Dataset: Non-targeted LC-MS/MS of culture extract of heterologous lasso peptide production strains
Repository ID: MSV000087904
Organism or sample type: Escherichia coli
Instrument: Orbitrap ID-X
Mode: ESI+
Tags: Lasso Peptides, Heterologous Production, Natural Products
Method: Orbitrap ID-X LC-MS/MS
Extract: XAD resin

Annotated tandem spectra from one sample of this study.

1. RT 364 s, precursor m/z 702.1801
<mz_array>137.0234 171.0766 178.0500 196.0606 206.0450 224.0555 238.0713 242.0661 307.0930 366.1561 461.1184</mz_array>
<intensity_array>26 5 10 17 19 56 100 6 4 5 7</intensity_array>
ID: Ion C31H32N3O16+, likely [M+H]+ of C31H31N3O16; structure open. (p = 0.97).
Peaks: 461.1184 = C21H21N2O10+; 366.1561 = C18H24NO7+; 307.0930 = C14H15N2O6+; 242.0661 = C10H12NO6+; 238.0713 = C11H12NO5+; 224.0555 = C10H10NO5+; 206.0450 = C10H8NO4+; 196.0606 = C9H10NO4+; 178.0500 = C9H8NO3+; 171.0766 = C7H11N2O3+; 137.0234 = C7H5O3+
Chance of each structure for C31H31N3O16 [M+H]+: 22% COC(=O)C(COC(=O)C(COC(=O)C(CO)NC(=O)c1cccc(O)c1O)NC(=O)c1cccc(O)c1O)NC(=O)c1cccc(O)c1O (in silico); 78% something else

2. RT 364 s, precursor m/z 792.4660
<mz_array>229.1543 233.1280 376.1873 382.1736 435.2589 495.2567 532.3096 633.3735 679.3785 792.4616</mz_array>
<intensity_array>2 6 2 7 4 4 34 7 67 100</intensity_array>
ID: Ion C40H63N7NaO8+, likely [M+Na]+ of C40H63N7O8; structure open. (p = 0.96).
Peaks: 792.4616 = C40H63N7NaO8+ precursor; 679.3785 = C34H52N6NaO7+; 233.1280 = C13H17N2O2+

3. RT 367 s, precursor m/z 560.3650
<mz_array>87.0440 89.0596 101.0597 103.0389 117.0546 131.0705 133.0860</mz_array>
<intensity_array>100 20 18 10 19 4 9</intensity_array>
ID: Ion C25H54NO12+, likely [M+NH4]+ of C25H50O12; structure open. (p = 0.96).
Peaks: 117.0546 = C5H9O3+; 103.0389 = C4H7O3+; 101.0597 = C5H9O2+; 89.0596 = C4H9O2+; 87.0440 = C4H7O2+
Chance of each structure for C25H50O12 [M+NH4]+: 23% COCCOCCOCCOCCOCCOCCOCCOCCOCCOCC(=O)OC(C)(C)C; 17% CC(C)(C)OC(=O)CCOCCOCCOCCOCCOCCOCCOCCOCCOCCO; 6% COC(=O)CCOCCOCCOCCOCCOCCOCCOCCOCCOCCOC(C)C; 54% something else

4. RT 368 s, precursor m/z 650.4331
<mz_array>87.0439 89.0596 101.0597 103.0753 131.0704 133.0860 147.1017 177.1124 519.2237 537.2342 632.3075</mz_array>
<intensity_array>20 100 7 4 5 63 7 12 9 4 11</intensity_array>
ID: Ion C29H64NO14+, likely [M+NH4]+ of C29H60O14; structure open. (p = 0.91).
Peaks: 177.1124 = C8H17O4+; 147.1017 = C7H15O3+; 131.0704 = C6H11O3+; 103.0753 = C5H11O2+; 101.0597 = C5H9O2+; 89.0596 = C4H9O2+; 87.0439 = C4H7O2+

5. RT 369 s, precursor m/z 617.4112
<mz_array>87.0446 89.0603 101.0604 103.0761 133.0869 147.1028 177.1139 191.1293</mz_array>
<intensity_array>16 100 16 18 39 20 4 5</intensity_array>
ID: Composition C29H61O13+; not identified further. Another ion of the same compound would help confirm this. (p = 0.94).
Peaks: 103.0761 = C5H11O2+; 101.0604 = C5H9O2+; 89.0603 = C4H9O2+; 87.0446 = C4H7O2+

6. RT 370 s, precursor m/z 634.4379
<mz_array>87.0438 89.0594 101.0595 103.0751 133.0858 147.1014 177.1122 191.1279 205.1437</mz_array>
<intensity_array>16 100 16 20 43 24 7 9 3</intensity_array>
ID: Ion C29H64NO13+, likely [M+NH4]+ of C29H60O13; structure open. (p = 0.96).
Peaks: 191.1279 = C9H19O4+; 177.1122 = C8H17O4+; 147.1014 = C7H15O3+; 103.0751 = C5H11O2+; 101.0595 = C5H9O2+; 89.0594 = C4H9O2+; 87.0438 = C4H7O2+

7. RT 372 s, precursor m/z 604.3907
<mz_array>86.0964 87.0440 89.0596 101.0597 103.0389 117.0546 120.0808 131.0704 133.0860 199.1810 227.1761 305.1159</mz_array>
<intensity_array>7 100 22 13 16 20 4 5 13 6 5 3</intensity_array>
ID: Ion C27H58NO13+, likely [M+NH4]+ of C27H54O13; structure open. (p = 0.97).
Peaks: 131.0704 = C6H11O3+; 117.0546 = C5H9O3+; 103.0389 = C4H7O3+; 101.0597 = C5H9O2+; 89.0596 = C4H9O2+; 87.0440 = C4H7O2+
Chance of each structure for C27H54O13 [M+NH4]+: 18% COC(=O)CCOCCOCCOCCOCCOCCOCCOCCOCCOCCOCCOC(C)C; 16% COCCOCCOCCOCCOCCOCCOCCOCCOCCOCCOCC(=O)OC(C)(C)C; 66% something else

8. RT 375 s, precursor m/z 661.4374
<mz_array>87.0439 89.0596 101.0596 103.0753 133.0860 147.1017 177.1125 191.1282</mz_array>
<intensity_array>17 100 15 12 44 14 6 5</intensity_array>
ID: Composition C31H65O14+; not identified further. Another ion of the same compound would help confirm this. (p = 0.93).
Peaks: 191.1282 = C9H19O4+; 177.1125 = C8H17O4+; 147.1017 = C7H15O3+; 103.0753 = C5H11O2+; 101.0596 = C5H9O2+; 89.0596 = C4H9O2+; 87.0439 = C4H7O2+
